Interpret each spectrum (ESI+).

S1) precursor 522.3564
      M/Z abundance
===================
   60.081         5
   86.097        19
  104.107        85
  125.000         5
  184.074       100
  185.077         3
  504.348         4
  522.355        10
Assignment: LPC 18:1, C26H52NO7P, [M+H]+; lysophosphatidylcholine by its class-specific fragments. RT 693 s.

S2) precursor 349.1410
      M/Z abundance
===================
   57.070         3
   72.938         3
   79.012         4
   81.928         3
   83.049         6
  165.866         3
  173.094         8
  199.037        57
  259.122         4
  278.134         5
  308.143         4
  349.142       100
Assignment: C20H22NaO4+; most likely C20H22O4 as [M+Na]+. No structure assigned. RT 695 s.
Possible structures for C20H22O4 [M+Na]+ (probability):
  Dentatin, C=CC(C)(C)c1c2c(c(OC)c3ccc(=O)oc13)C=CC(C)(C)O2 46%
  CC(C)=CCCC(C=O)=CCOc1cc(=O)oc2cccc(C)c12 5%
  C=CC(C)(C)c1c(OC)c2c(c3ccc(=O)oc13)OC(C)(C)C=C2 5%
  something else 44%

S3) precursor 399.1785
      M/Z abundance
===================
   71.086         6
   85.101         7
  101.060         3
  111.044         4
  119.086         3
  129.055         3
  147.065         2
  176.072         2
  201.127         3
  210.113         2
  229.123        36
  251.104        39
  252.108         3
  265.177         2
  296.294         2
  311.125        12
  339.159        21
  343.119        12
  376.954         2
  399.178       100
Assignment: C21H28NaO6+; most likely C21H28O6 as [M+Na]+. No structure assigned. RT 695 s.
Possible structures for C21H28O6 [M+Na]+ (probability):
  CC(=O)OC1CCC(C)C2(C)C(OC(=O)C(C)C)c3c(C)coc3C(=O)C12 18%
  CC(=O)OC1CCC2C(=O)c3occ(C)c3C(OC(=O)C(C)C)C2(C)C1C 13%
  CC(=O)OC1c2c(C)coc2C(=O)C2C(OC(=O)C(C)C)CCC(C)C12C 6%
  something else 63%

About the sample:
Mass spectrometer: Q-Exactive plus
Study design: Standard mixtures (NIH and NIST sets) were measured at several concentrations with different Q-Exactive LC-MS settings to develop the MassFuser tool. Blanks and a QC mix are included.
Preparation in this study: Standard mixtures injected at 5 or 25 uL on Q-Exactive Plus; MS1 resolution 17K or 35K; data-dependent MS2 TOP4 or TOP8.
Sample metadata: method: MS1 resolution 17K, TOP4; dose: concentration level 1; material: NIH standard mixture; run type: standard
Title: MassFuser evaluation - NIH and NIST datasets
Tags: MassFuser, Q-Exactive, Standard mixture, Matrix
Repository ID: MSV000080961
